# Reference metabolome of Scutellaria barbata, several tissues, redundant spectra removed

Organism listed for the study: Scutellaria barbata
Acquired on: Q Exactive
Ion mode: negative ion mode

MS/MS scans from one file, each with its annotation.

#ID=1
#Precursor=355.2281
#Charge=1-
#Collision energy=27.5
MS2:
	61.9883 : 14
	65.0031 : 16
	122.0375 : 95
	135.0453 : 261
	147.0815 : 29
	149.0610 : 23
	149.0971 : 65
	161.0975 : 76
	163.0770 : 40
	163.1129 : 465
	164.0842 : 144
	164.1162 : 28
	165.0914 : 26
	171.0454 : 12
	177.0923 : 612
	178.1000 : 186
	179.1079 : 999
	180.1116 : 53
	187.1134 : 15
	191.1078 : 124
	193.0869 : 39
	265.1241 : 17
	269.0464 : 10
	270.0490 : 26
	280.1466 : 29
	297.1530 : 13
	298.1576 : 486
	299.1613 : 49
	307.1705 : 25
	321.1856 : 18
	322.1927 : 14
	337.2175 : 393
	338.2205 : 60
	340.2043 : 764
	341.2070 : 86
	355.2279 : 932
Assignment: C23H31O3-; most likely C23H32O3 as [M-H]-. No structure assigned.
Peak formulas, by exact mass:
  m/z 135.0453 C8H7O2-
  m/z 149.0971 C10H13O-
  m/z 161.0975 C11H13O- (C12H18O2 lost)
  m/z 163.0770 C10H11O2- (C13H20O lost)
  m/z 163.1129 C11H15O- (C12H16O2 lost)
  m/z 164.0842 C10H12O2-•
  m/z 177.0923 C11H13O2- (C12H18O lost)
  m/z 178.1000 C11H14O2-•
  m/z 179.1079 C11H15O2- (C12H16O lost)
  m/z 191.1078 C12H15O2- (C11H16O lost)
  m/z 298.1576 C19H22O3-•
  m/z 337.2175 C23H29O2- (H2O lost)
  m/z 340.2043 C22H28O3-•
  m/z 355.2279 C23H31O3- (precursor)

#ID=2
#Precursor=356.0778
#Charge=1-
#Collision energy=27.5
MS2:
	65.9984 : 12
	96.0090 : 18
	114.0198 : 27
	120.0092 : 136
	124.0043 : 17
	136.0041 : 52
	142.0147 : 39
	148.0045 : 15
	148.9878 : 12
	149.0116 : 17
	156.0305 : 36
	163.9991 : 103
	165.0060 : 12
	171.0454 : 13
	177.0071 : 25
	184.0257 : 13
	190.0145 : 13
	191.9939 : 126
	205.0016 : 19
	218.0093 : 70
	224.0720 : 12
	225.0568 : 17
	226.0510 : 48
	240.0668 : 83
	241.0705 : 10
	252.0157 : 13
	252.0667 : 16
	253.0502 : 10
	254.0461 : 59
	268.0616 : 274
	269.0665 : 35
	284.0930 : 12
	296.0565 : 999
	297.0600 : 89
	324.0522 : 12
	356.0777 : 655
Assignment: The ion is C18H14NO7-.
Peak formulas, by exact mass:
  m/z 226.0510 C13H8NO3- (C5H6O4 lost)
  m/z 240.0668 C14H10NO3- (C4H4O4 lost)
  m/z 254.0461 C14H8NO4- (C4H6O3 lost)
  m/z 268.0616 C15H10NO4- (C3H4O3 lost)
  m/z 296.0565 C16H10NO5- (C2H4O2 lost)
  m/z 356.0777 C18H14NO7- (precursor)

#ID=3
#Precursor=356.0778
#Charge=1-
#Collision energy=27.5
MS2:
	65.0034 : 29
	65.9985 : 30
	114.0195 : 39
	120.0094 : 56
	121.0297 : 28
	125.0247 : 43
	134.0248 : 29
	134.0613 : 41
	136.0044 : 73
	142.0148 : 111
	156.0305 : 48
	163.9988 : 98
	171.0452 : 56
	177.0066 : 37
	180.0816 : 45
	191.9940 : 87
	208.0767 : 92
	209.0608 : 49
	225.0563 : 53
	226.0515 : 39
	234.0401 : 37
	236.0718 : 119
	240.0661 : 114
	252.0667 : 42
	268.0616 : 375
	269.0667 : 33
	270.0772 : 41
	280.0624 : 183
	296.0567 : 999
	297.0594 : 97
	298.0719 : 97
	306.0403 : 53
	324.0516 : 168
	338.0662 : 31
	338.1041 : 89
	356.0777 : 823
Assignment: The ion is C18H14NO7-.
Peak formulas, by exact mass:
  m/z 125.0247 C6H5O3-
  m/z 134.0613 C8H8NO-
  m/z 142.0148 C5H4NO4-
  m/z 156.0305 C6H6NO4-
  m/z 171.0452 C11H7O2- (C7H7NO5 lost)
  m/z 180.0816 C13H10N- (C5H4O7 lost)
  m/z 208.0767 C14H10NO- (C4H4O6 lost)
  m/z 209.0608 C14H9O2- (C4H5NO5 lost)
  m/z 225.0563 C14H9O3- (C4H5NO4 lost)
  m/z 236.0718 C15H10NO2- (C3H4O5 lost)
  m/z 240.0661 C14H10NO3- (C4H4O4 lost)
  m/z 252.0667 C15H10NO3- (C3H4O4 lost)
  m/z 268.0616 C15H10NO4- (C3H4O3 lost)
  m/z 270.0772 C15H12NO4- (C3H2O3 lost)
  m/z 280.0624 C16H10NO4- (C2H4O3 lost)
  m/z 296.0567 C16H10NO5- (C2H4O2 lost)
  m/z 298.0719 C16H12NO5- (C2H2O2 lost)
  m/z 324.0516 C17H10NO6- (CH4O lost)
  m/z 356.0777 C18H14NO7- (precursor)
